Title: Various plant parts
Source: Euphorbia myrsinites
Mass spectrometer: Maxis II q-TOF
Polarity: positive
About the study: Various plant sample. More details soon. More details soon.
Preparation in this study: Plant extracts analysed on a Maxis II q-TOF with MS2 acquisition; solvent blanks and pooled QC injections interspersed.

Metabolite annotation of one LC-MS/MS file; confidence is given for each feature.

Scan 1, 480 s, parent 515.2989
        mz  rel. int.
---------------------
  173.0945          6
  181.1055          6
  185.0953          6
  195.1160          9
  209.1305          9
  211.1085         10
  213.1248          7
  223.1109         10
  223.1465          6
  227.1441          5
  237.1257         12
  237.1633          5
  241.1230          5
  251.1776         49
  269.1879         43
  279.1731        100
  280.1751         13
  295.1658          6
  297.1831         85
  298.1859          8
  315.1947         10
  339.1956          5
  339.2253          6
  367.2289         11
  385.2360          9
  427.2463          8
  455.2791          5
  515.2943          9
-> Ion formula C30H43O7+; adduct and structure open. Class: Prenol lipids.
Peaks:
  515.2943 C30H43O7+ precursor
  455.2791 C28H39O5+ (C2H4O2 lost)
  427.2463 C26H35O5+ (C4H8O2 lost)
  385.2360 C24H33O4+
  339.1956 C22H27O3+
  315.1947 C20H27O3+
  297.1831 C20H25O2+
  279.1731 C20H23O+
  269.1879 C19H25O+
  251.1776 C19H23+
  237.1633 C18H21+
  237.1257 C17H17O+
  223.1465 C17H19+
  223.1109 C16H15O+
  209.1305 C16H17+
  195.1160 C15H15+
  185.0953 C13H13O+
  181.1055 C7H17O5+
  173.0945 C12H13O+

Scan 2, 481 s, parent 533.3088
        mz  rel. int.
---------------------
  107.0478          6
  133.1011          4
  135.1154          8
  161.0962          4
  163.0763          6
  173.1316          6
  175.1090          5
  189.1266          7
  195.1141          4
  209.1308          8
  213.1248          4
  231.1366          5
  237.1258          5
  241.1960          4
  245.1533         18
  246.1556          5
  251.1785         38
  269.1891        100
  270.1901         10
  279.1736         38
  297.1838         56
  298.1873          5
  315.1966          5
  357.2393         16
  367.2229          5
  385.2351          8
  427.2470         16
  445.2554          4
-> C30H45O8+; most likely C30H44O8 as [M+H]+. No structure assigned.
Peaks:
  427.2470 C26H35O5+
  385.2351 C24H33O4+
  367.2229 C24H31O3+
  357.2393 C23H33O3+
  297.1838 C20H25O2+
  279.1736 C20H23O+
  269.1891 C19H25O+
  251.1785 C19H23+
  245.1533 C16H21O2+
  237.1258 C17H17O+
  231.1366 C15H19O2+
  209.1308 C16H17+
  189.1266 C13H17O+
  173.1316 C13H17+
  135.1154 C10H15+
  107.0478 C7H7O+

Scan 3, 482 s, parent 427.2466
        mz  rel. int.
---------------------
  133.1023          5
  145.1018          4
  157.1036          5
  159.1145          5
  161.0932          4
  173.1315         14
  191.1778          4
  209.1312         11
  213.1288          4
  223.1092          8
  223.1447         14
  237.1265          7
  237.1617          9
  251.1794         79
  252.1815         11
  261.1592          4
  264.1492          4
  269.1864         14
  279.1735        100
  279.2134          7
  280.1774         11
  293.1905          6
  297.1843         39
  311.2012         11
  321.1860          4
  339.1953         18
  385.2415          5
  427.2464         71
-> Ion formula C26H35O5+; adduct and structure open. This ion alone may not settle the call.
Peaks:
  427.2464 C26H35O5+ precursor
  339.1953 C22H27O3+ (C4H8O2 lost)
  297.1843 C20H25O2+
  279.1735 C20H23O+
  251.1794 C19H23+
  237.1617 C18H21+
  237.1265 C17H17O+
  209.1312 C16H17+
  191.1778 C14H23+
  173.1315 C13H17+

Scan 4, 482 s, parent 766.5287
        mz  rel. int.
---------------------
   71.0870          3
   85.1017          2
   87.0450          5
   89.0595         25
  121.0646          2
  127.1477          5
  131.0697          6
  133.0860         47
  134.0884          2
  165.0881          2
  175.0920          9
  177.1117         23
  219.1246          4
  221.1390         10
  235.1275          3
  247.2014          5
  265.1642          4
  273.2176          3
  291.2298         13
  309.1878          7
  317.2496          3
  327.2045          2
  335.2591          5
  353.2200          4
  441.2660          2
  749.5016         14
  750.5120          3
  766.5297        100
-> Ion formula C39H76NO13+; adduct and structure open.
Peaks:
  766.5297 C39H76NO13+ precursor
  749.5016 C39H73O13+ (NH3 lost)
  441.2660 C20H41O10+
  309.1878 C14H29O7+
  291.2298 C19H31O2+
  265.1642 C12H25O6+
  221.1390 C13H19NO2+•
  177.1117 C8H17O4+
  131.0697 C6H11O3+
  127.1477 C9H19+
  121.0646 C8H9O+
  89.0595 C4H9O2+
  85.1017 C6H13+

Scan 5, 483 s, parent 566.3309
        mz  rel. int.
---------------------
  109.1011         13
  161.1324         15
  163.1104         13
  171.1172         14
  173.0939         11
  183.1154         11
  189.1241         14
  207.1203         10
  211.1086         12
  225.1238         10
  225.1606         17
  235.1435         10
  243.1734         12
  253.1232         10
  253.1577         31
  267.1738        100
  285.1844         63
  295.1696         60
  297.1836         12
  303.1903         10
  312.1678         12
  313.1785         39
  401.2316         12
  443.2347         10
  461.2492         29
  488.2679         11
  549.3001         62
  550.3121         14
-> C30H48NO9+; most likely C30H44O9 as [M+NH4]+. No structure assigned.
Peaks:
  550.3121 C30H46O9+•
  549.3001 C30H45O9+ (NH3 lost)
  461.2492 C26H37O7+
  401.2316 C24H33O5+
  313.1785 C20H25O3+
  297.1836 C20H25O2+
  295.1696 C20H23O2+
  285.1844 C19H25O2+
  267.1738 C19H23O+
  253.1577 C18H21O+
  243.1734 C17H23O+
  183.1154 C14H15+
  163.1104 C11H15O+
  109.1011 C8H13+

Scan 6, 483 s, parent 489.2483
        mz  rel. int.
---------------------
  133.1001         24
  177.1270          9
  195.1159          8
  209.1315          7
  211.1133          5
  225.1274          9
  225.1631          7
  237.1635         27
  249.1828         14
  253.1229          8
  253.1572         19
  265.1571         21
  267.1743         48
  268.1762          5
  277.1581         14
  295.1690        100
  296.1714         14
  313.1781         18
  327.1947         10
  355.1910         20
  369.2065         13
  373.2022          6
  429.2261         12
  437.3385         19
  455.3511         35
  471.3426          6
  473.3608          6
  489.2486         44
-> Ion formula C27H37O8+; adduct and structure open.
Peaks:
  489.2486 C27H37O8+ precursor
  429.2261 C25H33O6+ (C2H4O2 lost)
  369.2065 C23H29O4+
  327.1947 C21H27O3+
  313.1781 C20H25O3+
  295.1690 C20H23O2+
  277.1581 C20H21O+
  267.1743 C19H23O+
  265.1571 C19H21O+
  253.1572 C18H21O+
  249.1828 C16H25O2+
  237.1635 C18H21+
  225.1631 C17H21+
  225.1274 C16H17O+
  209.1315 C16H17+
  195.1159 C15H15+
  177.1270 C12H17O+

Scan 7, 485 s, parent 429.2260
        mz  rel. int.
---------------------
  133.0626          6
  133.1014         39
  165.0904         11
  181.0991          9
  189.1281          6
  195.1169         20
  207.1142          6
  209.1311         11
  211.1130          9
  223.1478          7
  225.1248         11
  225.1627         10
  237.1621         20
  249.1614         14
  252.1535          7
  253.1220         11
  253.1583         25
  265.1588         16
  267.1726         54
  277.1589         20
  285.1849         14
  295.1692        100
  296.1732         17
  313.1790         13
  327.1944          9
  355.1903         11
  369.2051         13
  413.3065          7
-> Ion formula C25H33O6+; adduct and structure open.
Peaks:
  369.2051 C23H29O4+ (C2H4O2 lost)
  355.1903 C22H27O4+ (C3H6O2 lost)
  327.1944 C21H27O3+
  313.1790 C20H25O3+
  295.1692 C20H23O2+
  285.1849 C19H25O2+
  277.1589 C20H21O+
  267.1726 C19H23O+
  265.1588 C19H21O+
  253.1583 C18H21O+
  253.1220 C17H17O2+
  249.1614 C19H21+
  237.1621 C18H21+
  225.1627 C17H21+
  223.1478 C17H19+
  209.1311 C16H17+
  195.1169 C15H15+
  165.0904 C10H13O2+

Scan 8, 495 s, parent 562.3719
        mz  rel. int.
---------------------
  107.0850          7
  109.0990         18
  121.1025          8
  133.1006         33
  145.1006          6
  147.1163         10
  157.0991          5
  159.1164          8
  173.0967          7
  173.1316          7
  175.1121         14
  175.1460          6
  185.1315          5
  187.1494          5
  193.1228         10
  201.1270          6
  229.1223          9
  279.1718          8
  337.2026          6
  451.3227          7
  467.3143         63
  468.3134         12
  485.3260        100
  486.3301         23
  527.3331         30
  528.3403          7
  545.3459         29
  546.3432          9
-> C32H52NO7+; most likely C32H48O7 as [M+NH4]+. No structure assigned.
Peaks:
  546.3432 C31H48NO7+ (CH4 lost)
  545.3459 C32H49O7+ (NH3 lost)
  527.3331 C32H47O6+ (H2O + NH3 lost)
  485.3260 C30H45O5+ (C2H7NO2 lost)
  467.3143 C30H43O4+ (C2H9NO3 lost)
  279.1718 C20H23O+
  229.1223 C15H17O2+
  201.1270 C14H17O+
  185.1315 C14H17+
  173.1316 C13H17+
  159.1164 C12H15+
  147.1163 C11H15+
  145.1006 C11H13+
  107.0850 C8H11+

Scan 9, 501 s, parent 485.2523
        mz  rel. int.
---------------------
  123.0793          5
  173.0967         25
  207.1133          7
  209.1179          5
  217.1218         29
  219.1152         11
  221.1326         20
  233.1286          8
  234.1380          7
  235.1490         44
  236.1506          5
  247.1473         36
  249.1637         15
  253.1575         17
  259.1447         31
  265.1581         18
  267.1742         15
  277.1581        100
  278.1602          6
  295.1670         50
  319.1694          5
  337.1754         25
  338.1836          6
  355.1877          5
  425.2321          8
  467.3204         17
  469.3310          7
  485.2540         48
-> Ion formula C28H37O7+; adduct and structure open.
Peaks:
  485.2540 C28H37O7+ precursor
  425.2321 C26H33O5+ (C2H4O2 lost)
  355.1877 C22H27O4+
  319.1694 C22H23O2+
  295.1670 C20H23O2+
  277.1581 C20H21O+
  267.1742 C19H23O+
  265.1581 C19H21O+
  253.1575 C18H21O+
  249.1637 C19H21+
  247.1473 C19H19+
  221.1326 C17H17+
  219.1152 C17H15+
  217.1218 C14H17O2+
  123.0793 C8H11O+

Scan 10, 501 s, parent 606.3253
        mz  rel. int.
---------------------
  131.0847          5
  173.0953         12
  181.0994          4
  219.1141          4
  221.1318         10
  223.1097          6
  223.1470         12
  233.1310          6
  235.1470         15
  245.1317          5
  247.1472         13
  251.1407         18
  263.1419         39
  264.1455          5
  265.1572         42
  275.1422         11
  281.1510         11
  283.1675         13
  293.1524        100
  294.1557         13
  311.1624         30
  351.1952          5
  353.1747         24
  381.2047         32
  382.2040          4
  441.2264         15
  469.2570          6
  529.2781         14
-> C32H48NO10+; most likely C32H44O10 as [M+NH4]+. No structure assigned.
Peaks:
  529.2781 C30H41O8+ (C2H7NO2 lost)
  469.2570 C28H37O6+
  441.2264 C26H33O6+
  381.2047 C24H29O4+
  353.1747 C22H25O4+
  351.1952 C23H27O3+
  311.1624 C20H23O3+
  293.1524 C20H21O2+
  283.1675 C19H23O2+
  281.1510 C19H21O2+
  275.1422 C20H19O+
  265.1572 C19H21O+
  263.1419 C19H19O+
  251.1407 C18H19O+
  247.1472 C19H19+
  245.1317 C19H17+
  235.1470 C18H19+
  233.1310 C18H17+
  223.1470 C17H19+
  223.1097 C16H15O+
  221.1318 C17H17+
  173.0953 C12H13O+
  131.0847 C10H11+

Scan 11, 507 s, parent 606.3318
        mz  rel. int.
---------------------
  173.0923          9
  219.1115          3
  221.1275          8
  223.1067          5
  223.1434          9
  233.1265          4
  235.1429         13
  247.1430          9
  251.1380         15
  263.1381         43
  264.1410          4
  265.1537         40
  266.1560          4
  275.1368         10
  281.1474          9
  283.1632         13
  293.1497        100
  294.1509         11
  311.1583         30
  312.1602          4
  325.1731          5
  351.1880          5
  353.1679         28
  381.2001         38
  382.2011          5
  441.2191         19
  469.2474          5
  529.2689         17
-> No annotation.

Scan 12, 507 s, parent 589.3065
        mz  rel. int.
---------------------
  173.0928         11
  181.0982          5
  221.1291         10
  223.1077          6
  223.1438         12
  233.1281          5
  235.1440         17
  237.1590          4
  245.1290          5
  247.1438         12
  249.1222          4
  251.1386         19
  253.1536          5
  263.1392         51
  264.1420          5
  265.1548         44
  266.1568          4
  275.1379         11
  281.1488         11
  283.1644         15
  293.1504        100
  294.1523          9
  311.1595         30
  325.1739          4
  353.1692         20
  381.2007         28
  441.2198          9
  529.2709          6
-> Unknown.

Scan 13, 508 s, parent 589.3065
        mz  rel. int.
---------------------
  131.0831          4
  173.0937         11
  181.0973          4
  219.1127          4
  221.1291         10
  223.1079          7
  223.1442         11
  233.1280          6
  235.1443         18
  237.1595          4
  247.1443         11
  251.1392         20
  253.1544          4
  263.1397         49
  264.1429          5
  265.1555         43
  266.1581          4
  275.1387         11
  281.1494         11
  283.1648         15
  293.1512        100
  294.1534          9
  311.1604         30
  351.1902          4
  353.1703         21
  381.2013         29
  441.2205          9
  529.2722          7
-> Unassigned.

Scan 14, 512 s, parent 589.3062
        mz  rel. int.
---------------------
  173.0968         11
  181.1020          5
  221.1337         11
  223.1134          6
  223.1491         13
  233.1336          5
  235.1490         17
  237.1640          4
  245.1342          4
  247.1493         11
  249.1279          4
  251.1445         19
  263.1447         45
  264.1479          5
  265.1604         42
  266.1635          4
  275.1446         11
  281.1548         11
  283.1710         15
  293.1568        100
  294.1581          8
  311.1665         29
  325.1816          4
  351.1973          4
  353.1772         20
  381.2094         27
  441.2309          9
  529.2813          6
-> No annotation.

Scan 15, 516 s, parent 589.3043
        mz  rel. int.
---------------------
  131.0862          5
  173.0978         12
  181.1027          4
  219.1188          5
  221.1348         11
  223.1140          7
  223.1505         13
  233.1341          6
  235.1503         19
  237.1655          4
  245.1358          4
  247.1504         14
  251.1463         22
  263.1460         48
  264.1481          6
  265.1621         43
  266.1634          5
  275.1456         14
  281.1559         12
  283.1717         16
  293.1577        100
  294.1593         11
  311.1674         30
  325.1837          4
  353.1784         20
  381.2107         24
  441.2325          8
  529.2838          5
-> Unassigned.

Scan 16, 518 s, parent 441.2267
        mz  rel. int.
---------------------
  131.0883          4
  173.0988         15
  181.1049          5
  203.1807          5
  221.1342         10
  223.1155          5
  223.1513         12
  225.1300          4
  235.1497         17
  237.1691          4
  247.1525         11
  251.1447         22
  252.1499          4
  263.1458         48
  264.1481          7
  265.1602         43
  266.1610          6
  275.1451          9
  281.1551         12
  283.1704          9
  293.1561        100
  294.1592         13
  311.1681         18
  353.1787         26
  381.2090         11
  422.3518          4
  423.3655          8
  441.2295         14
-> Unknown.

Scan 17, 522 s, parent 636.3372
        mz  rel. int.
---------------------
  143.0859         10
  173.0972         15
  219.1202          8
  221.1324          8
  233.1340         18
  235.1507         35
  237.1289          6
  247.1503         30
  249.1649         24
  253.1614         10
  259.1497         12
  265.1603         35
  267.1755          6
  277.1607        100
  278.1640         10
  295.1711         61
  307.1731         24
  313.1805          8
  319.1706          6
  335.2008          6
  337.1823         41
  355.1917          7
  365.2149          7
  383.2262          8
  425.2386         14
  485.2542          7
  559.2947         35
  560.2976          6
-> Unassigned.

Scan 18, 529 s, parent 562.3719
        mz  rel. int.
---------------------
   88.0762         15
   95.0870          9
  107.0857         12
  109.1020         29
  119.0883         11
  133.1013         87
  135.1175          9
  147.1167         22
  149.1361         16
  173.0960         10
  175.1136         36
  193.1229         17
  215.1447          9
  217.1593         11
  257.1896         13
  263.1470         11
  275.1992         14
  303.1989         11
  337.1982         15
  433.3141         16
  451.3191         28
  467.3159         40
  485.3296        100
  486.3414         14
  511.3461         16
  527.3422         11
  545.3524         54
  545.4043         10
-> Ion formula C32H52NO7+; adduct and structure open.
Peaks:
  511.3461 C28H49NO7+•
  486.3414 C26H48NO7+ (C6H4 lost)
  485.3296 C26H47NO7+•
  467.3159 C30H43O4+ (C2H9NO3 lost)
  451.3191 C30H43O3+
  433.3141 C23H45O7+
  337.1982 C19H29O5+
  275.1992 C18H27O2+
  263.1470 C12H23O6+
  257.1896 C18H25O+
  173.0960 C12H13O+
  147.1167 C11H15+
  107.0857 C8H11+

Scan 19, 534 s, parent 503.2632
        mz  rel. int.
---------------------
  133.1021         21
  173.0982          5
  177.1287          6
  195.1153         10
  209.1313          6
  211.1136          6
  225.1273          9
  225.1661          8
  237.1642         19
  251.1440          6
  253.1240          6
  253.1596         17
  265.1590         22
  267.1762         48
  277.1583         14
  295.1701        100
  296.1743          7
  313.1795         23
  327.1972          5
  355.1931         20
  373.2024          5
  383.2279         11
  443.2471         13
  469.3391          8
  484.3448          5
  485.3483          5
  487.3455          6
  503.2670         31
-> No confident match or formula.

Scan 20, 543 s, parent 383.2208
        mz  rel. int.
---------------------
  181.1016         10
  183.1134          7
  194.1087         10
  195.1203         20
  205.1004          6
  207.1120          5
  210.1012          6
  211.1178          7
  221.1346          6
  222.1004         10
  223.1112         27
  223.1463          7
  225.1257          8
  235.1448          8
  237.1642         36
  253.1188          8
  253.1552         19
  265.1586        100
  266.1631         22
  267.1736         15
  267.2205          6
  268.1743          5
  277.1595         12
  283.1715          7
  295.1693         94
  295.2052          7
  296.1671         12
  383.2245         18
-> Ion formula C24H31O4+; adduct and structure open.
Peaks:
  383.2245 C24H31O4+ precursor
  295.2052 C21H27O+ (C3H4O3 lost)
  295.1693 C20H23O2+ (C4H8O2 lost)
  267.1736 C19H23O+
  265.1586 C19H21O+
  225.1257 C16H17O+
  223.1463 C17H19+
  223.1112 C16H15O+
  205.1004 C16H13+

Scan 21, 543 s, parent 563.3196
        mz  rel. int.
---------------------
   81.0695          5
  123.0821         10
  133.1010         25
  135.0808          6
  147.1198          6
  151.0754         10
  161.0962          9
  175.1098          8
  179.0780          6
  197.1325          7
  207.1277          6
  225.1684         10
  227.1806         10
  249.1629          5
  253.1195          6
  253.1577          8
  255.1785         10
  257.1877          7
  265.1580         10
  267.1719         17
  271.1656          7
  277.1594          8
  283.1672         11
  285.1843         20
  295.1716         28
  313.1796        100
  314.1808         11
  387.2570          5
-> Ion formula C31H47O9+; adduct and structure open.
Peaks:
  313.1796 C20H25O3+
  285.1843 C19H25O2+
  283.1672 C19H23O2+
  267.1719 C19H23O+
  265.1580 C19H21O+
  257.1877 C18H25O+
  253.1577 C18H21O+
  249.1629 C19H21+
  197.1325 C15H17+
  161.0962 C11H13O+
  151.0754 C9H11O2+
  81.0695 C6H9+

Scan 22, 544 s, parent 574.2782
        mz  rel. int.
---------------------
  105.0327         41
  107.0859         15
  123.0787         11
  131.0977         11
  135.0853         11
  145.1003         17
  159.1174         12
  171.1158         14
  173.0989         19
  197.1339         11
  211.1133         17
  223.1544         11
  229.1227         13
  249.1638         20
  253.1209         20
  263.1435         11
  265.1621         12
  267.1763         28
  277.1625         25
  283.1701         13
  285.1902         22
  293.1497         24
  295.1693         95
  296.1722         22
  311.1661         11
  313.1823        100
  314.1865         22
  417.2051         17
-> Ion formula C34H40NO7+; adduct and structure open.
Peaks:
  417.2051 C27H29O4+
  313.1823 C23H23N+•
  311.1661 C23H21N+•
  295.1693 C20H23O2+
  277.1625 C13H25O6+
  265.1621 C12H25O6+
  253.1209 C17H17O2+
  249.1638 C19H21+
  223.1544 C13H21NO2+•
  171.1158 C13H15+
  145.1003 C11H13+
  107.0859 C8H11+
  105.0327 C7H5O+
